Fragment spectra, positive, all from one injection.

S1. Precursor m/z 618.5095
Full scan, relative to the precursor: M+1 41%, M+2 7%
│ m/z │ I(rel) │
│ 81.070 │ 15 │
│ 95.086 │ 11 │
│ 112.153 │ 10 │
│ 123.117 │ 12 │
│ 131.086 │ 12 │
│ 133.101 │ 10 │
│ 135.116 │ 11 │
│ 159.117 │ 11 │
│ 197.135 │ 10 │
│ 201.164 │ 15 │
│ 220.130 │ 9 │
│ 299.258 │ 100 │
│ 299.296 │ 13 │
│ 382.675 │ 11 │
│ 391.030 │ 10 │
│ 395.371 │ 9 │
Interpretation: C38H68NO5+; most likely C38H64O5 as [M+NH4]+. No structure assigned. (p = 1.00). RT 760 s. CE 30.

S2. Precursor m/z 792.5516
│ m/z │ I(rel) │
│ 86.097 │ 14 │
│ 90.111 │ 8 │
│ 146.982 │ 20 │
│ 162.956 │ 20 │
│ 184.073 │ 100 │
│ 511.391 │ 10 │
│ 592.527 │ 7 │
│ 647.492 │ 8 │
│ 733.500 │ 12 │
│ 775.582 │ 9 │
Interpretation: The ion is C43H80NNaO8P+. Another ion of the same compound would help confirm this. (p = 0.98). RT 711 s. CE 30.

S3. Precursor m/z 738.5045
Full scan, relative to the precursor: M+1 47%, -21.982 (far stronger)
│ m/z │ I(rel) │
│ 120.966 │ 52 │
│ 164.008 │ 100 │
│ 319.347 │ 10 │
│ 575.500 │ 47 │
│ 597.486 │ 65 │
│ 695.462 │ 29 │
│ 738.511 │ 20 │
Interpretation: C39H74NNaO8P+; most likely C39H74NO8P as [M+Na]+. No structure assigned. Class: Glycerophospholipids. (p = 0.94). RT 720 s. CE 30.

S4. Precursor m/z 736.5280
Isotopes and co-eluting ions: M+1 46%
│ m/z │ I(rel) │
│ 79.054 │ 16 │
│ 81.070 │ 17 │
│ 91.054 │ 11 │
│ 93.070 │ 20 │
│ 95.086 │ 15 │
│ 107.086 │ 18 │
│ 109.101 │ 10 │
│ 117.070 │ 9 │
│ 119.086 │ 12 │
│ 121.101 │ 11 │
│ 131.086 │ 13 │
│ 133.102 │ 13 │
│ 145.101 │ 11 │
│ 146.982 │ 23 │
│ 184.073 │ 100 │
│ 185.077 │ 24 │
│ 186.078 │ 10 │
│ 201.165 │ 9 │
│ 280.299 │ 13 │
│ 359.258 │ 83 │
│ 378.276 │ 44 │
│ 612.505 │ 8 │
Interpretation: The ion is C42H75NO7P+. Class: Glycerophospholipids. (p = 0.98). RT 751 s. CE 30.

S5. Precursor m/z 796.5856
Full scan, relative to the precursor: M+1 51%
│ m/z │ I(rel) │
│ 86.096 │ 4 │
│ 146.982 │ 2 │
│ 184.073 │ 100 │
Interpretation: C45H83NO8P+; most likely C45H82NO8P as [M+H]+. No structure assigned. (p = 0.98). RT 734 s. CE 30.

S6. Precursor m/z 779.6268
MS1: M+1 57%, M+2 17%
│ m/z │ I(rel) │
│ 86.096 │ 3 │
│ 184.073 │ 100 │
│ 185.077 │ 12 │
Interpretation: C42H88N2O8P+; most likely C42H84NO8P as [M+NH4]+. No structure assigned. (p = 0.90). RT 726 s. CE 30.

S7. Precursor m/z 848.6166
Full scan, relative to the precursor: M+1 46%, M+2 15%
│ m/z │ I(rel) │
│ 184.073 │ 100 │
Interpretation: C49H87NO8P+; most likely C49H86NO8P as [M+H]+. No structure assigned. Class: Glycerophospholipids. (p = 0.97). RT 767 s. CE 30.

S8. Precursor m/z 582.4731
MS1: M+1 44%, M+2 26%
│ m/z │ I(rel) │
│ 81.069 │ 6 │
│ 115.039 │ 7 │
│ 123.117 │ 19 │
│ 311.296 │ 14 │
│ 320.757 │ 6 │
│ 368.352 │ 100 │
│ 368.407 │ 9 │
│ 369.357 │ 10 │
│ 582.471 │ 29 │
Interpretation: Main product ions: 368.352 C23H46NO2+, 123.117 C9H15+, 115.039 C5H7O3+. The ion is C34H64NO6+. (p = 0.93). RT 718 s. CE 30.

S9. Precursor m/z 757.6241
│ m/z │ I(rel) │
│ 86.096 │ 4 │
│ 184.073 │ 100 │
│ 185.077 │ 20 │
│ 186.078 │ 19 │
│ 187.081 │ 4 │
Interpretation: Lipid: SM 38:2;O2 (C43H85N2O6P, [M+H]+). RT 708 s. CE 30.

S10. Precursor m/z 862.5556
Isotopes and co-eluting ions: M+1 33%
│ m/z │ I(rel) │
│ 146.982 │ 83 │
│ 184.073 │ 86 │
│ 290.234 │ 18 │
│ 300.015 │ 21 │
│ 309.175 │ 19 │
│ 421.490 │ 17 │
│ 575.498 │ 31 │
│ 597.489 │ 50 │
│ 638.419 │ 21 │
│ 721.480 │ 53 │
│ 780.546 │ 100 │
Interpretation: No annotation. RT 694 s. CE 30.

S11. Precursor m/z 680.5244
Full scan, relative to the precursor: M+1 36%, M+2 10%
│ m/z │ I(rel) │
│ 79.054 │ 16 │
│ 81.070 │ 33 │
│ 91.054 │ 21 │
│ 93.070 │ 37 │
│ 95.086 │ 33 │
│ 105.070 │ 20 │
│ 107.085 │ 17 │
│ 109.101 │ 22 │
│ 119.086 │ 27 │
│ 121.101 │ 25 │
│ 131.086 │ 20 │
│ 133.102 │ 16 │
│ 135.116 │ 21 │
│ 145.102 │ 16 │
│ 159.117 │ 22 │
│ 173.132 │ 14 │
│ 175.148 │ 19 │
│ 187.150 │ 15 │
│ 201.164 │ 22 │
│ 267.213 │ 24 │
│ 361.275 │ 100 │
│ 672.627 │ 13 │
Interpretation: Assigned ions: 95.086 C7H11+, 93.070 C7H9+, 81.070 C6H9+. The ion is C43H70NO5+. Class: Glycerolipids. (p = 1.00). RT 683 s. CE 30.

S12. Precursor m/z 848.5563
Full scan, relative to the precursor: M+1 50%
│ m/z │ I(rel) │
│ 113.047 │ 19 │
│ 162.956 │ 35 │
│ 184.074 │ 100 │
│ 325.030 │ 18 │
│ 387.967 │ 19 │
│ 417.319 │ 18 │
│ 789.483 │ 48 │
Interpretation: [M+K]+ of PC 38:4, C46H84NO8P. Another ion of the same compound would help confirm this. (p = 0.90). RT 721 s. CE 30.

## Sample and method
MS platform: Thermo Orbitrap ID-X Tribrid
Sample metadata: method: positive mode lipidomics, C18; run type: pooled QC; chromatography: Reversed phase; Thermo Accucore Vanquish C18+ UHPLC (100 x 2.1mm, 1.5um); material: Worms
Study: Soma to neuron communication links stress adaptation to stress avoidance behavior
